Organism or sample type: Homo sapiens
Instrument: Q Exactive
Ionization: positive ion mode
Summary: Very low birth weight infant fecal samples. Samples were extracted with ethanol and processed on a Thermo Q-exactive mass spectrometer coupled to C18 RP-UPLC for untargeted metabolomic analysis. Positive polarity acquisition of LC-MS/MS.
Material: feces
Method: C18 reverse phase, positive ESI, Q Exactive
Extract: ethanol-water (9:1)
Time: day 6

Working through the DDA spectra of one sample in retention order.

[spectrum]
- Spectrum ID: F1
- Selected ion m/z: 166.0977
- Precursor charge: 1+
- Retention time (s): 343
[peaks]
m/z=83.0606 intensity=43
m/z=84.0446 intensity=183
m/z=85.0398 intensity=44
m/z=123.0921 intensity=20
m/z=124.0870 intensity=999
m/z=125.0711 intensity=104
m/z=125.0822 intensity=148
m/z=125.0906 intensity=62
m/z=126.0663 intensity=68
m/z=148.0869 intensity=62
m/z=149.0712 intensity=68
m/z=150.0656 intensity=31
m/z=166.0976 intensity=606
The ion is C8H12N3O+.
Peak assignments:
- 83.0606 C4H7N2+ (loss of C4H5NO)
- 84.0446 C4H6NO+ (loss of C4H6N2)
- 85.0398 C3H5N2O+ (loss of C5H7N)
- 124.0870 C6H10N3+ (loss of C2H2O)
- 125.0711 C6H9N2O+ (loss of C2H3N)
- 126.0663 C5H8N3O+ (loss of C3H4)
- 148.0869 C8H10N3+ (loss of H2O)
- 149.0712 C8H9N2O+ (loss of NH3)
- 166.0976 C8H12N3O+ precursor

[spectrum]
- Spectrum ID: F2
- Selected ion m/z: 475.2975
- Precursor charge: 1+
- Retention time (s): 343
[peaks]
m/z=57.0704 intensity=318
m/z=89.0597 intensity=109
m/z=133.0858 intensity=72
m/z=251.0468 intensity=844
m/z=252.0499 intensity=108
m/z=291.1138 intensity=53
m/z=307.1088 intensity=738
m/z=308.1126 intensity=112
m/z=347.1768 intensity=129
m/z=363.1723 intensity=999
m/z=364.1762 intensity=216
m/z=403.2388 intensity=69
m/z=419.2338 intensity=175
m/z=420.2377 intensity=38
Likely formula C28H43O4P ([M+H]+, ion C28H44O4P+).
Possible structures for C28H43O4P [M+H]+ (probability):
- bis(2,4-ditert-butylphenyl) hydrogen phosphate, CC(C)(C)c1ccc(OP(=O)(O)Oc2ccc(C(C)(C)C)cc2C(C)(C)C)c(C(C)(C)C)c1 49%
- bis(3,5-ditert-butylphenyl) hydrogen phosphate, CC(C)(C)c1cc(OP(=O)(O)Oc2cc(C(C)(C)C)cc(C(C)(C)C)c2)cc(C(C)(C)C)c1 4%
- CC(C)(C)CC(C)(C)c1ccc(OP(=O)(O)Oc2ccc(C(C)(C)CC(C)(C)C)cc2)cc1 4%
- bis(2,6-ditert-butylphenyl) hydrogen phosphate, CC(C)(C)c1cccc(C(C)(C)C)c1OP(=O)(O)Oc1c(C(C)(C)C)cccc1C(C)(C)C 3%
- something else 40%
Peak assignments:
- 57.0704 C4H9+
- 251.0468 C12H12O4P+
- 291.1138 C16H20O3P+ (loss of C12H24O)
- 307.1088 C16H20O4P+ (loss of C12H24)
- 347.1768 C20H28O3P+ (loss of C8H16O)
- 363.1723 C20H28O4P+ (loss of C8H16)
- 403.2388 C24H36O3P+ (loss of C4H8O)
- 419.2338 C24H36O4P+ (loss of C4H8)

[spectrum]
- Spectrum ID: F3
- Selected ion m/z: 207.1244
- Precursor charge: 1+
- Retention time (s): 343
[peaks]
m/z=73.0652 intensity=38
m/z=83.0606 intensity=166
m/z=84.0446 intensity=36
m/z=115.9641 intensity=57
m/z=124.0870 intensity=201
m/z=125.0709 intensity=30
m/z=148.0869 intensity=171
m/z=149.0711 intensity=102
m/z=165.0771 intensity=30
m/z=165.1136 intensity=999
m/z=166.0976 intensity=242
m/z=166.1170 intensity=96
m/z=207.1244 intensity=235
Likely formula C10H14N4O ([M+H]+, ion C10H15N4O+).
Peak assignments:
- 83.0606 C4H7N2+ (loss of C6H8N2O)
- 124.0870 C6H10N3+ (loss of C4H5NO)
- 148.0869 C8H10N3+ (loss of C2H5NO)
- 149.0711 C8H9N2O+ (loss of C2H6N2)
- 165.1136 C8H13N4+ (loss of C2H2O)
- 166.0976 C8H12N3O+ (loss of C2H3N)
- 207.1244 C10H15N4O+ precursor

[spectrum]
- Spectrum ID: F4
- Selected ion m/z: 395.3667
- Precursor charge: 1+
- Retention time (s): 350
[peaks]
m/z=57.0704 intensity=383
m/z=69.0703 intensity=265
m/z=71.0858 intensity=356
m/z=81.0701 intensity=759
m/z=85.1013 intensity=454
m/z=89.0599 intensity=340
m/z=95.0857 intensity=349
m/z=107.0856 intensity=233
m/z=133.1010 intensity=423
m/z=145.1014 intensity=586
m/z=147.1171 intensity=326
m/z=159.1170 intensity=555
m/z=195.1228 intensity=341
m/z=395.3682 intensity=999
The ion is C29H47+. Likely class: Steroids and steroid derivatives. May be an in-source fragment.
Peak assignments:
- 57.0704 C4H9+
- 69.0703 C5H9+
- 71.0858 C5H11+
- 81.0701 C6H9+
- 85.1013 C6H13+
- 95.0857 C7H11+
- 107.0856 C8H11+
- 133.1010 C10H13+
- 145.1014 C11H13+
- 147.1171 C11H15+
- 159.1170 C12H15+
- 395.3682 C29H47+ precursor

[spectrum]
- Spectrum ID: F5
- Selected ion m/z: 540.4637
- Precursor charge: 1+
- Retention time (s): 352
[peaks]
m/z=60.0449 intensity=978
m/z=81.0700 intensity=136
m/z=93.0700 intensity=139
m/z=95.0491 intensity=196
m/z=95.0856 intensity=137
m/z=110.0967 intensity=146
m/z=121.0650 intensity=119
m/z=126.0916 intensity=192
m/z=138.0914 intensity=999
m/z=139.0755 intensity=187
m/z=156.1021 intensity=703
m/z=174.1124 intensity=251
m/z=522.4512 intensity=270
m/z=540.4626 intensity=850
Ion formula probably C32H62NO5+. This ion alone may not settle the call.
Peak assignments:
- 81.0700 C6H9+
- 93.0700 C7H9+
- 95.0491 C6H7O+
- 95.0856 C7H11+
- 121.0650 C8H9O+
- 139.0755 C8H11O2+
- 156.1021 C8H14NO2+
- 174.1124 C8H16NO3+
- 522.4512 C32H60NO4+ (loss of H2O)
- 540.4626 C32H62NO5+ precursor

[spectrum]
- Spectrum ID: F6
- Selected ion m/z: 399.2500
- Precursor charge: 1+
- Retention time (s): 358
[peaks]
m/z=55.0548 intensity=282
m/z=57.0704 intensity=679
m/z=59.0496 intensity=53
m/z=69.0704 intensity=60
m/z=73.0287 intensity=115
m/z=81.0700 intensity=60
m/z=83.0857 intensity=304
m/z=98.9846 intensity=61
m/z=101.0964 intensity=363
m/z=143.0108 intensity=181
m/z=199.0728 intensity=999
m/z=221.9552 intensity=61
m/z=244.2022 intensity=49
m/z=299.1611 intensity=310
C18H39O7P, seen as [M+H]+; assigned to Tri(butoxyethyl)phosphate, CCCCOCCOP(=O)(OCCOCCCC)OCCOCCCC.
Possible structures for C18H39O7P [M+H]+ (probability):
- Tri(butoxyethyl)phosphate, CCCCOCCOP(=O)(OCCOCCCC)OCCOCCCC 96%
- something else 4%
Peak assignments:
- 55.0548 C4H7+
- 57.0704 C4H9+ from *CCCC
- 59.0496 C3H7O+
- 69.0704 C5H9+
- 73.0287 C3H5O2+
- 81.0700 C6H9+
- 83.0857 C6H11+
- 98.9846 H4O4P+
- 101.0964 C6H13O+ from *CCOCCCC
- 143.0108 C2H8O5P+
- 199.0728 C6H16O5P+
- 299.1611 C12H28O6P+ from *OP(=O)(OCCOCCCC)OCCOCCCC

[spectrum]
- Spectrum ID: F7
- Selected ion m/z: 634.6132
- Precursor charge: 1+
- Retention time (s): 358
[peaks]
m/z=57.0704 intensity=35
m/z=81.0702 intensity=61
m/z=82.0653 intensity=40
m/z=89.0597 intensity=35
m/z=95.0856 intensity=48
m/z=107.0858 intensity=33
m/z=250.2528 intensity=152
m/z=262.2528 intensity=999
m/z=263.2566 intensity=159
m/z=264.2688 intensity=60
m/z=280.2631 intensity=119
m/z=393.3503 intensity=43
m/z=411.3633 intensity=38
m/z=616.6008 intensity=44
Likely formula C41H79NO3 ([M+H]+, ion C41H80NO3+). Likely class: Fatty Acyls.
Peak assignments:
- 81.0702 C6H9+
- 82.0653 C5H8N+
- 95.0856 C7H11+
- 250.2528 C17H32N+
- 262.2528 C18H32N+
- 264.2688 C18H34N+
- 280.2631 C18H34NO+
- 616.6008 C41H78NO2+ (loss of H2O)

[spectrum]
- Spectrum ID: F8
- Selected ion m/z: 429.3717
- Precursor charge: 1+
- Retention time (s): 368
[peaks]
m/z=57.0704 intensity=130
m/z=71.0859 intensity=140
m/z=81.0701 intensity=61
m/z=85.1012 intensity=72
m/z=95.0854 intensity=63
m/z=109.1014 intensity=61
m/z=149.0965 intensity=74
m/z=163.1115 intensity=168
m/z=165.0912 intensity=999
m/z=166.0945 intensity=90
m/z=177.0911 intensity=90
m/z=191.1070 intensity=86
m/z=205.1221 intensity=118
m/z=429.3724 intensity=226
The ion is C29H49O2+. Likely class: Prenol lipids.
Possible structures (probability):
- Cc1c(C)c2c(c(C)c1O)C=CC(C)(CCCC(C)CCCC(C)CCCC(C)C)O2 as [M+H]+ 12%
- Tocopherylquinone, CC1=C(C)C(=O)C(CCC(C)(O)CCCC(C)CCCC(C)CCCC(C)C)=C(C)C1=O as [M+H-H2O]+ 9%
- Cc1c(C)c2c(c(C)c1O)CCC(C)(CCCC(C)CCCC(C)CCCC(C)(C)O)O2 as [M+H-H2O]+ 4%
- 13-hydroxy-alpha-tocopherol, Cc1c(C)c2c(c(C)c1O)CCC(C)(CCCC(C)CCCC(C)CCCC(C)CO)O2 as [M+H-H2O]+ 3%
- something else 72%
Peak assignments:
- 57.0704 C4H9+
- 71.0859 C5H11+
- 81.0701 C6H9+
- 85.1012 C6H13+
- 95.0854 C7H11+
- 109.1014 C8H13+
- 149.0965 C10H13O+
- 163.1115 C11H15O+
- 165.0912 C10H13O2+
- 177.0911 C11H13O2+
- 191.1070 C12H15O2+
- 205.1221 C13H17O2+
- 429.3724 C29H49O2+ precursor

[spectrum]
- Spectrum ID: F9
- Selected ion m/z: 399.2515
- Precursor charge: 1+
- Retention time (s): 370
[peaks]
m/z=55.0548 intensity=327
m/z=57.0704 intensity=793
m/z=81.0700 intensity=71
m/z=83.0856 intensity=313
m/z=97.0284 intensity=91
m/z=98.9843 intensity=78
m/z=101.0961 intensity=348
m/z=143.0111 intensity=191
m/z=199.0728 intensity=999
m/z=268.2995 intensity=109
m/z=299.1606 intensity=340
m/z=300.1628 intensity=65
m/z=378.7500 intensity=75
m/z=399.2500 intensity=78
C18H39O7P, seen as [M+H]+; assigned to Tri(butoxyethyl)phosphate, CCCCOCCOP(=O)(OCCOCCCC)OCCOCCCC. Likely class: Organic phosphoric acids and derivatives.
Possible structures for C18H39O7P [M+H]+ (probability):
- Tri(butoxyethyl)phosphate, CCCCOCCOP(=O)(OCCOCCCC)OCCOCCCC 95%
- something else 5%
Peak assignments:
- 55.0548 C4H7+
- 57.0704 C4H9+ from *CCCC
- 81.0700 C6H9+
- 83.0856 C6H11+
- 97.0284 C5H5O2+
- 98.9843 H4O4P+
- 101.0961 C6H13O+ from *CCOCCCC
- 143.0111 C2H8O5P+
- 199.0728 C6H16O5P+
- 299.1606 C12H28O6P+ from *OP(=O)(OCCOCCCC)OCCOCCCC
- 399.2500 C18H40O7P+ precursor

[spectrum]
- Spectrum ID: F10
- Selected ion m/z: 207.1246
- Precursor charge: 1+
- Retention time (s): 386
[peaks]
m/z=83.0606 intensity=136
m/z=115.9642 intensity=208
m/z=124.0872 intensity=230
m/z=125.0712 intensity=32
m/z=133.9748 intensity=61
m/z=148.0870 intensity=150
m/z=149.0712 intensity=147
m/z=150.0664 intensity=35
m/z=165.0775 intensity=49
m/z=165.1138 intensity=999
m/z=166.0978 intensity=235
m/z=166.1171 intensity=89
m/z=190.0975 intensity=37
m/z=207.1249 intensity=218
The ion is C10H15N4O+.
Peak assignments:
- 83.0606 C4H7N2+ (loss of C6H8N2O)
- 124.0872 C6H10N3+ (loss of C4H5NO)
- 148.0870 C8H10N3+ (loss of C2H5NO)
- 149.0712 C8H9N2O+ (loss of C2H6N2)
- 165.0775 C7H9N4O+ (loss of C3H6)
- 165.1138 C8H13N4+ (loss of C2H2O)
- 166.0978 C8H12N3O+ (loss of C2H3N)
- 207.1249 C10H15N4O+ precursor

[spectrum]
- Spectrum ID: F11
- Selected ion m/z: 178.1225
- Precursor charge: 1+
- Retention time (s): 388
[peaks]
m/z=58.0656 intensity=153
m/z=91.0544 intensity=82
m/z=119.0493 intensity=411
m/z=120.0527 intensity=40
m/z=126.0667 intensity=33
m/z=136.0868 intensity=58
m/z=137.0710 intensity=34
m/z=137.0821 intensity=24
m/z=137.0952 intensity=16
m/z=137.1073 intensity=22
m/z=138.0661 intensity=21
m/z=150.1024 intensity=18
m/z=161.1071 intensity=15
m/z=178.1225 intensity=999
The ion is C11H16NO+.
Possible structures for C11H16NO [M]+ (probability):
- (2-formylphenyl)methyl-trimethylazanium, C[N+](C)(C)Cc1ccccc1C=O 8%
- (3-formylphenyl)methyl-trimethylazanium, C[N+](C)(C)Cc1cccc(C=O)c1 5%
- something else 87%
Peak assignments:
- 58.0656 C3H8N+ (loss of C8H8O)
- 91.0544 C7H7+ (loss of C4H9NO)
- 119.0493 C8H7O+ (loss of C3H9N)
- 178.1225 C11H16NO+ precursor

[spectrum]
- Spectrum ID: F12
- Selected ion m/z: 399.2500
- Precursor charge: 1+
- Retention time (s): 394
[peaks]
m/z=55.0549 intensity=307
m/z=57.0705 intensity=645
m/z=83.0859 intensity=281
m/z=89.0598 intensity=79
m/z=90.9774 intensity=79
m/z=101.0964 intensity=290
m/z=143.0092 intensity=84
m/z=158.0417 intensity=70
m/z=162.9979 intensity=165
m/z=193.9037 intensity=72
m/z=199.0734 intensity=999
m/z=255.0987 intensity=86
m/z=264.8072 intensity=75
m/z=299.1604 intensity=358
Neutral formula C18H39O7P ([M+H]+); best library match Tri(butoxyethyl)phosphate, SMILES CCCCOCCOP(=O)(OCCOCCCC)OCCOCCCC.
Peak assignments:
- 55.0549 C4H7+
- 57.0705 C4H9+
- 83.0859 C6H11+
- 101.0964 C6H13O+
- 199.0734 C6H16O5P+
- 299.1604 C12H28O6P+ (loss of C6H12O)

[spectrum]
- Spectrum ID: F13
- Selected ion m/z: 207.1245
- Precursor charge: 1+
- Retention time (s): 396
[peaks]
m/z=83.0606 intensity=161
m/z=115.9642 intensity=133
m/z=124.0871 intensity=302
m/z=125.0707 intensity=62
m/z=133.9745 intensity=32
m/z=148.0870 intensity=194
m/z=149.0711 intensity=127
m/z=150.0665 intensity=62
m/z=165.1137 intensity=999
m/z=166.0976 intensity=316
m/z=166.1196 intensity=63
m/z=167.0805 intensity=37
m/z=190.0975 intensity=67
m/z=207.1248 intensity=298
The ion is C10H15N4O+.
Peak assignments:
- 83.0606 C4H7N2+ (loss of C6H8N2O)
- 124.0871 C6H10N3+ (loss of C4H5NO)
- 125.0707 C6H9N2O+ (loss of C4H6N2)
- 148.0870 C8H10N3+ (loss of C2H5NO)
- 149.0711 C8H9N2O+ (loss of C2H6N2)
- 150.0665 C7H8N3O+ (loss of C3H7N)
- 165.1137 C8H13N4+ (loss of C2H2O)
- 166.0976 C8H12N3O+ (loss of C2H3N)
- 190.0975 C10H12N3O+ (loss of NH3)
- 207.1248 C10H15N4O+ precursor

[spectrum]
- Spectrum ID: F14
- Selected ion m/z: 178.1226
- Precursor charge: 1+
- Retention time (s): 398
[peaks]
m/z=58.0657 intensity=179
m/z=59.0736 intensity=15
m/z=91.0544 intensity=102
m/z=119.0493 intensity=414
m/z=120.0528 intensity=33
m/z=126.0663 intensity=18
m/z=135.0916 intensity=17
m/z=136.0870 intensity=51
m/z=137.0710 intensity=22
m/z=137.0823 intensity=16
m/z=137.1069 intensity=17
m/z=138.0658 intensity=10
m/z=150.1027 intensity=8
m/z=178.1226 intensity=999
The ion is C11H16NO+.
Possible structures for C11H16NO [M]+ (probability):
- (2-formylphenyl)methyl-trimethylazanium, C[N+](C)(C)Cc1ccccc1C=O 8%
- (3-formylphenyl)methyl-trimethylazanium, C[N+](C)(C)Cc1cccc(C=O)c1 5%
- something else 87%
Peak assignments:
- 58.0657 C3H8N+ (loss of C8H8O)
- 91.0544 C7H7+ (loss of C4H9NO)
- 119.0493 C8H7O+ (loss of C3H9N)
- 178.1226 C11H16NO+ precursor

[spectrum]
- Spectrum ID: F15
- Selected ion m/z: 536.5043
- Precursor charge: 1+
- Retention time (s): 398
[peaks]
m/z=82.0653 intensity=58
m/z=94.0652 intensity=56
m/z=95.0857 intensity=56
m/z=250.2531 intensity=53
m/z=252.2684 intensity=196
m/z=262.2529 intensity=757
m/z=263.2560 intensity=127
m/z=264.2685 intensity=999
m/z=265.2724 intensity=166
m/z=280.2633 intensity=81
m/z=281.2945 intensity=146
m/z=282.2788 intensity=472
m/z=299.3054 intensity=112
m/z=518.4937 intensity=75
Cer 34:2;O2, C34H65NO3, [M+H]+; ceramide by its class-specific fragments. Sum composition; the individual chains are not resolved.
Peak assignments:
- 82.0653 C5H8N+
- 94.0652 C6H8N+
- 95.0857 C7H11+
- 250.2531 C17H32N+
- 252.2684 C17H34N+
- 262.2529 C18H32N+
- 264.2685 C18H34N+
- 280.2633 C18H34NO+
- 282.2788 C18H36NO+
- 518.4937 C34H64NO2+ (loss of H2O)

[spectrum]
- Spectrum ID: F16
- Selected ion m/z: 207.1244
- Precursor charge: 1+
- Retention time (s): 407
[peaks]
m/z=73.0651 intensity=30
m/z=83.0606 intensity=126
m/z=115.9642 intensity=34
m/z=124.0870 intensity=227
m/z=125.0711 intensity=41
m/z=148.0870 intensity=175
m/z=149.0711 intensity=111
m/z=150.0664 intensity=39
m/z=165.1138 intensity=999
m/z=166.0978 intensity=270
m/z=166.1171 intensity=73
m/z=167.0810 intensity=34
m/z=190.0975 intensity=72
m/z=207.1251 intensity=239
Likely formula C10H14N4O ([M+H]+, ion C10H15N4O+).
Peak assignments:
- 83.0606 C4H7N2+ (loss of C6H8N2O)
- 124.0870 C6H10N3+ (loss of C4H5NO)
- 125.0711 C6H9N2O+ (loss of C4H6N2)
- 148.0870 C8H10N3+ (loss of C2H5NO)
- 149.0711 C8H9N2O+ (loss of C2H6N2)
- 165.1138 C8H13N4+ (loss of C2H2O)
- 166.0978 C8H12N3O+ (loss of C2H3N)
- 190.0975 C10H12N3O+ (loss of NH3)
- 207.1251 C10H15N4O+ precursor

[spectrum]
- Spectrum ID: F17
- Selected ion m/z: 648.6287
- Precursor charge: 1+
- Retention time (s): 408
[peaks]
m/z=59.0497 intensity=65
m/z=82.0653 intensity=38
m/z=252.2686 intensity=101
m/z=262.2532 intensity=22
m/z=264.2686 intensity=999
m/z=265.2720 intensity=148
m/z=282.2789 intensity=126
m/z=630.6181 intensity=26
Fragments are those of a ceramide. Mass fits Cer 18:1;O2/24:1, C42H81NO3, as [M+H]+.
Peak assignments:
- 59.0497 C3H7O+
- 252.2686 C17H34N+
- 264.2686 C18H34N+
- 282.2789 C18H36NO+

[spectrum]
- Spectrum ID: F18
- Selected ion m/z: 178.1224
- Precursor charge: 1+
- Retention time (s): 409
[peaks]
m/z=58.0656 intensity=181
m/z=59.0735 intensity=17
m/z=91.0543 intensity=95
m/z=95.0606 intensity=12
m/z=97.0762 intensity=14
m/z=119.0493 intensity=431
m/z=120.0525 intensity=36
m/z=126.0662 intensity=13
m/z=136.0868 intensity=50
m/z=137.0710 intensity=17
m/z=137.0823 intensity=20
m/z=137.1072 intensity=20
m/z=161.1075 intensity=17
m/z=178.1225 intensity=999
The ion is C11H16NO+.
Possible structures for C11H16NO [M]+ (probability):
- (2-formylphenyl)methyl-trimethylazanium, C[N+](C)(C)Cc1ccccc1C=O 8%
- (3-formylphenyl)methyl-trimethylazanium, C[N+](C)(C)Cc1cccc(C=O)c1 5%
- something else 87%
Peak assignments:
- 58.0656 C3H8N+ (loss of C8H8O)
- 91.0543 C7H7+ (loss of C4H9NO)
- 119.0493 C8H7O+ (loss of C3H9N)
- 178.1225 C11H16NO+ precursor

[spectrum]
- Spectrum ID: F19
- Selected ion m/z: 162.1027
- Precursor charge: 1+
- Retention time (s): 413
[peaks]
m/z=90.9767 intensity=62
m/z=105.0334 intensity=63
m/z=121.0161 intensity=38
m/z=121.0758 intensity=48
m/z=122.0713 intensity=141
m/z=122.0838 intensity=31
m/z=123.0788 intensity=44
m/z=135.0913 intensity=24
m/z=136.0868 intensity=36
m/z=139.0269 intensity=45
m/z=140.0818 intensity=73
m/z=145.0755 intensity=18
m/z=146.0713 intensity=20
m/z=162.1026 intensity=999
The ion is C9H12N3+.
Peak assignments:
- 121.0758 C7H9N2+ (loss of C2H3N)
- 122.0713 C6H8N3+ (loss of C3H4)
- 122.0838 C7H10N2+•
- 123.0788 C6H9N3+•
- 135.0913 C8H11N2+ (loss of HCN)
- 136.0868 C7H10N3+ (loss of C2H2)
- 145.0755 C9H9N2+ (loss of NH3)
- 146.0713 C8H8N3+ (loss of CH4)
- 162.1026 C9H12N3+ precursor

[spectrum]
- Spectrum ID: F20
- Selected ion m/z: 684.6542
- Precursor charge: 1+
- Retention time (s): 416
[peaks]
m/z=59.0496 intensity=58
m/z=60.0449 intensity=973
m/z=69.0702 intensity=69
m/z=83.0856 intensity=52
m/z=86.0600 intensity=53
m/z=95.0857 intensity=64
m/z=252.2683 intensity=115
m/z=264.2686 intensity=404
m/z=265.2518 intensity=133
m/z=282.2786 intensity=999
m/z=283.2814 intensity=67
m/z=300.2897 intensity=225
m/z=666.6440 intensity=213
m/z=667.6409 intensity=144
Likely formula C42H85NO5 ([M+H]+, ion C42H86NO5+). Likely class: Sphingolipids.
Peak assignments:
- 59.0496 C3H7O+
- 60.0449 C2H6NO+
- 69.0702 C5H9+
- 83.0856 C6H11+
- 86.0600 C4H8NO+
- 95.0857 C7H11+
- 252.2683 C17H34N+
- 264.2686 C18H34N+
- 265.2518 C18H33O+
- 282.2786 C18H36NO+
- 300.2897 C18H38NO2+
- 666.6440 C42H84NO4+ (loss of H2O)

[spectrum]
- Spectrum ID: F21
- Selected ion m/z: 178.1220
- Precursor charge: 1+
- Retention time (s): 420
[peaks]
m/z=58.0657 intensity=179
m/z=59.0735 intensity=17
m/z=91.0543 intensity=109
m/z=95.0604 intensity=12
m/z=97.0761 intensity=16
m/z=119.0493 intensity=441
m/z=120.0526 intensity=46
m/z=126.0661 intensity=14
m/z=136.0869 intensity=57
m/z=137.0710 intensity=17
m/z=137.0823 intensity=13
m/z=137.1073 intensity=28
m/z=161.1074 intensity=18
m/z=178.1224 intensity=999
The ion is C11H16NO+.
Possible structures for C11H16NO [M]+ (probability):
- (2-formylphenyl)methyl-trimethylazanium, C[N+](C)(C)Cc1ccccc1C=O 8%
- (3-formylphenyl)methyl-trimethylazanium, C[N+](C)(C)Cc1cccc(C=O)c1 5%
- something else 87%
Peak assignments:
- 58.0657 C3H8N+ (loss of C8H8O)
- 91.0543 C7H7+ (loss of C4H9NO)
- 119.0493 C8H7O+ (loss of C3H9N)
- 178.1224 C11H16NO+ precursor

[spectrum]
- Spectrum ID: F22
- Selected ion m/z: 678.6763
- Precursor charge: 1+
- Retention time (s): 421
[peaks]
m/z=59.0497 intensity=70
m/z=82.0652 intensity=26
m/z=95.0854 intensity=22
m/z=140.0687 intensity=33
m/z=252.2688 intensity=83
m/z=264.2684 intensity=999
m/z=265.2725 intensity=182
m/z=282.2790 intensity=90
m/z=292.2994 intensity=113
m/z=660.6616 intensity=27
Cer 18:1;O2/26:0, C44H87NO3, [M+H]+; ceramide by its class-specific fragments.
Peak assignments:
- 59.0497 C3H7O+
- 252.2688 C17H34N+
- 264.2684 C18H34N+
- 282.2790 C18H36NO+
- 292.2994 C20H38N+

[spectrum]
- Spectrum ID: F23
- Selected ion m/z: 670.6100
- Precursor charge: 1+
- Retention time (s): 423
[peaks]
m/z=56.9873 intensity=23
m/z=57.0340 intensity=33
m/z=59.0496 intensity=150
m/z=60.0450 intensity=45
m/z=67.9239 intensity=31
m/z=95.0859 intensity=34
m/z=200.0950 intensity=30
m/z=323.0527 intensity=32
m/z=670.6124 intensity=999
[M+Na]+ of Cer 42:2;O2, C42H81NO3. This ion alone may not settle the call.
Peak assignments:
- 57.0340 C3H5O+
- 59.0496 C3H7O+
- 60.0450 C2H6NO+
- 95.0859 C7H11+
- 670.6124 C42H81NNaO3+ precursor

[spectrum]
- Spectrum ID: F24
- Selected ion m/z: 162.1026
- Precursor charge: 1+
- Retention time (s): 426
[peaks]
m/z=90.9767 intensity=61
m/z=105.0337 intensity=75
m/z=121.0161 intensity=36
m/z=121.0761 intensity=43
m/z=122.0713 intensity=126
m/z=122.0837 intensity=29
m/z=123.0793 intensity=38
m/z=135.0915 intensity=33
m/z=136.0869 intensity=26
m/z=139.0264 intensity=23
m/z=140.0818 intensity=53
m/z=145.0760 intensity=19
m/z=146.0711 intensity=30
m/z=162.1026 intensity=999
The ion is C9H12N3+.
Peak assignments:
- 121.0761 C7H9N2+ (loss of C2H3N)
- 122.0713 C6H8N3+ (loss of C3H4)
- 122.0837 C7H10N2+•
- 123.0793 C6H9N3+•
- 135.0915 C8H11N2+ (loss of HCN)
- 136.0869 C7H10N3+ (loss of C2H2)
- 145.0760 C9H9N2+ (loss of NH3)
- 146.0711 C8H8N3+ (loss of CH4)
- 162.1026 C9H12N3+ precursor

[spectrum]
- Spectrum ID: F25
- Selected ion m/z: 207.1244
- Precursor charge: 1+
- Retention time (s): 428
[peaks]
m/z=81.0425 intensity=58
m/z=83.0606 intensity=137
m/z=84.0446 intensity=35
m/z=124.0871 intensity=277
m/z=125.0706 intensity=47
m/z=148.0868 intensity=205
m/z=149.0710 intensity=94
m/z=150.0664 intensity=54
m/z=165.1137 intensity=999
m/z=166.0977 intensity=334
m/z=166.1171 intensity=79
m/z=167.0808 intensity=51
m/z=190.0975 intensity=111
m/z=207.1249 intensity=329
The ion is C10H15N4O+.
Peak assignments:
- 83.0606 C4H7N2+ (loss of C6H8N2O)
- 124.0871 C6H10N3+ (loss of C4H5NO)
- 125.0706 C6H9N2O+ (loss of C4H6N2)
- 148.0868 C8H10N3+ (loss of C2H5NO)
- 149.0710 C8H9N2O+ (loss of C2H6N2)
- 150.0664 C7H8N3O+ (loss of C3H7N)
- 165.1137 C8H13N4+ (loss of C2H2O)
- 166.0977 C8H12N3O+ (loss of C2H3N)
- 190.0975 C10H12N3O+ (loss of NH3)
- 207.1249 C10H15N4O+ precursor

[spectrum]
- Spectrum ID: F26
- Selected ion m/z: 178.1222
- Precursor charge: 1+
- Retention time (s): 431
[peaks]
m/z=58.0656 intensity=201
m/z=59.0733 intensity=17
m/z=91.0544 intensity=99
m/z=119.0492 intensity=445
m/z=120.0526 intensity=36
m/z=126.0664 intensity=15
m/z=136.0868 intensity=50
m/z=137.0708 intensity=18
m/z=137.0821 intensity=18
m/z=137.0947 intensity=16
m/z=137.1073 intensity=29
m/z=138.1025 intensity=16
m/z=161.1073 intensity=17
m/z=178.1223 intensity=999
The ion is C11H16NO+.
Possible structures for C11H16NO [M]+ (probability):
- (2-formylphenyl)methyl-trimethylazanium, C[N+](C)(C)Cc1ccccc1C=O 8%
- (3-formylphenyl)methyl-trimethylazanium, C[N+](C)(C)Cc1cccc(C=O)c1 5%
- something else 87%
Peak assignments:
- 58.0656 C3H8N+ (loss of C8H8O)
- 91.0544 C7H7+ (loss of C4H9NO)
- 119.0492 C8H7O+ (loss of C3H9N)
- 178.1223 C11H16NO+ precursor

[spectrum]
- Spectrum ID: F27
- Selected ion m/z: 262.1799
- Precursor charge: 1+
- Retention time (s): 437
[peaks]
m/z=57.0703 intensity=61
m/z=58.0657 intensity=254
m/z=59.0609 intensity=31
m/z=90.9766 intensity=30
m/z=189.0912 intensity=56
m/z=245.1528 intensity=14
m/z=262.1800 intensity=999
The ion is C16H24NO2+.
Peak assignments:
- 57.0703 C4H9+
- 58.0657 C3H8N+
- 189.0912 C12H13O2+ (loss of C4H11N)
- 245.1528 C16H21O2+ (loss of NH3)
- 262.1800 C16H24NO2+ precursor

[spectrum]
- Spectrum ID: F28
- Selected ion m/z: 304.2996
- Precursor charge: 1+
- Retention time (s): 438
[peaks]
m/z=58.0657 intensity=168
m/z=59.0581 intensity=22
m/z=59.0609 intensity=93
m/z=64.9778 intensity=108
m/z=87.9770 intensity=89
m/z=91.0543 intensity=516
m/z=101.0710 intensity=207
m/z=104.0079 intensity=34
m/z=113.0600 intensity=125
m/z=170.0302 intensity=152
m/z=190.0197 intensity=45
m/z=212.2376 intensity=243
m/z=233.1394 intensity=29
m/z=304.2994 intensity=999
Benzododecinium, CCCCCCCCCCCC[N+](C)(C)Cc1ccccc1 or a close isomer (C21H38N, [M]+). Likely class: Benzene and substituted derivatives.
Possible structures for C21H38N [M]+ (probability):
- Benzododecinium, CCCCCCCCCCCC[N+](C)(C)Cc1ccccc1 95%
- something else 5%
Peak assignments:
- 58.0657 C3H8N+
- 91.0543 C7H7+
- 212.2376 C14H30N+ (loss of C7H8)
- 304.2994 C21H38N+ precursor

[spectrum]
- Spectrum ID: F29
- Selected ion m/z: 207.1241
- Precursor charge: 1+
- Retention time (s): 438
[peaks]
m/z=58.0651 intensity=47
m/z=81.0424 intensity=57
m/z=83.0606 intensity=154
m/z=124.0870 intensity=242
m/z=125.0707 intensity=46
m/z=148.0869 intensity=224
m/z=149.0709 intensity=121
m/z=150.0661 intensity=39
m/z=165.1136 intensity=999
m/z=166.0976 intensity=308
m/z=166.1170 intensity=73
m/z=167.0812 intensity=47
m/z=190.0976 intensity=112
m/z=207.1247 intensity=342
The ion is C10H15N4O+.
Peak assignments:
- 58.0651 C3H8N+ (loss of C7H7N3O)
- 83.0606 C4H7N2+ (loss of C6H8N2O)
- 124.0870 C6H10N3+ (loss of C4H5NO)
- 125.0707 C6H9N2O+ (loss of C4H6N2)
- 148.0869 C8H10N3+ (loss of C2H5NO)
- 149.0709 C8H9N2O+ (loss of C2H6N2)
- 165.1136 C8H13N4+ (loss of C2H2O)
- 166.0976 C8H12N3O+ (loss of C2H3N)
- 190.0976 C10H12N3O+ (loss of NH3)
- 207.1247 C10H15N4O+ precursor

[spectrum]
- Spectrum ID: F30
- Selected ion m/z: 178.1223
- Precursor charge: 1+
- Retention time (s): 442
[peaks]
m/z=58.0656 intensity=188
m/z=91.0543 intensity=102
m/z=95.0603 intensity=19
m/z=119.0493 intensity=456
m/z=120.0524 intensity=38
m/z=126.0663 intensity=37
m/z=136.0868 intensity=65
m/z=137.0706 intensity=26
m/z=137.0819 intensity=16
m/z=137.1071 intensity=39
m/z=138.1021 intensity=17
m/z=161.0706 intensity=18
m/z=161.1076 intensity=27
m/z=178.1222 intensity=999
The ion is C11H16NO+.
Possible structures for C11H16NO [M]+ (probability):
- (2-formylphenyl)methyl-trimethylazanium, C[N+](C)(C)Cc1ccccc1C=O 8%
- (3-formylphenyl)methyl-trimethylazanium, C[N+](C)(C)Cc1cccc(C=O)c1 5%
- something else 87%
Peak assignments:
- 58.0656 C3H8N+ (loss of C8H8O)
- 91.0543 C7H7+ (loss of C4H9NO)
- 119.0493 C8H7O+ (loss of C3H9N)
- 178.1222 C11H16NO+ precursor

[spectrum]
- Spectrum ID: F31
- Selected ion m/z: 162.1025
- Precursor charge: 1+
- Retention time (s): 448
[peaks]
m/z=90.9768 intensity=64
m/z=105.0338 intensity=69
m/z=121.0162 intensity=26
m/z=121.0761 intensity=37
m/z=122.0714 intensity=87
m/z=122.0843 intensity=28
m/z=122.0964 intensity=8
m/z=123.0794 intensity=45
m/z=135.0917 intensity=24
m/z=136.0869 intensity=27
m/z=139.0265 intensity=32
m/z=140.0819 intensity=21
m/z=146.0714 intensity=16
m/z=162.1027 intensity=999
The ion is C9H12N3+.
Peak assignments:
- 121.0761 C7H9N2+ (loss of C2H3N)
- 122.0714 C6H8N3+ (loss of C3H4)
- 122.0843 C7H10N2+•
- 122.0964 C8H12N+ (loss of CN2)
- 123.0794 C6H9N3+•
- 135.0917 C8H11N2+ (loss of HCN)
- 136.0869 C7H10N3+ (loss of C2H2)
- 146.0714 C8H8N3+ (loss of CH4)
- 162.1027 C9H12N3+ precursor

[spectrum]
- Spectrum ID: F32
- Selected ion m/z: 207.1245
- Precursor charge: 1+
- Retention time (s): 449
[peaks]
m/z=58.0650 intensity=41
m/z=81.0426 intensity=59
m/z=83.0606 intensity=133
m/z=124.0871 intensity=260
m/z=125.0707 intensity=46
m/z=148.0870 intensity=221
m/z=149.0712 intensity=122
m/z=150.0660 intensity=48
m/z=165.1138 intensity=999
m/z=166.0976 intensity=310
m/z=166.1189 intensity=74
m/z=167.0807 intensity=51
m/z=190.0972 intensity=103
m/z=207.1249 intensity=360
The ion is C10H15N4O+.
Peak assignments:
- 58.0650 C3H8N+ (loss of C7H7N3O)
- 83.0606 C4H7N2+ (loss of C6H8N2O)
- 124.0871 C6H10N3+ (loss of C4H5NO)
- 125.0707 C6H9N2O+ (loss of C4H6N2)
- 148.0870 C8H10N3+ (loss of C2H5NO)
- 149.0712 C8H9N2O+ (loss of C2H6N2)
- 150.0660 C7H8N3O+ (loss of C3H7N)
- 165.1138 C8H13N4+ (loss of C2H2O)
- 166.0976 C8H12N3O+ (loss of C2H3N)
- 190.0972 C10H12N3O+ (loss of NH3)
- 207.1249 C10H15N4O+ precursor

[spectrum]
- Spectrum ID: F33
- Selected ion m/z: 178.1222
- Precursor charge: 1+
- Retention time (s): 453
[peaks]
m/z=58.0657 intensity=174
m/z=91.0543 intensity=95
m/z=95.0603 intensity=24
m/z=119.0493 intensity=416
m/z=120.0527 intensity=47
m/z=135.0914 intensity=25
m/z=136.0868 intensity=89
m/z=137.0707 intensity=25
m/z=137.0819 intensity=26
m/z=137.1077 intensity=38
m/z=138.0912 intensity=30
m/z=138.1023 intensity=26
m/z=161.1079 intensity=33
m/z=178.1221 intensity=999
The ion is C11H16NO+.
Possible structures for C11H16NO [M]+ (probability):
- (2-formylphenyl)methyl-trimethylazanium, C[N+](C)(C)Cc1ccccc1C=O 8%
- (3-formylphenyl)methyl-trimethylazanium, C[N+](C)(C)Cc1cccc(C=O)c1 5%
- something else 87%
Peak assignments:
- 58.0657 C3H8N+ (loss of C8H8O)
- 91.0543 C7H7+ (loss of C4H9NO)
- 119.0493 C8H7O+ (loss of C3H9N)
- 138.0912 C8H12NO+ (loss of C3H4)
- 178.1221 C11H16NO+ precursor
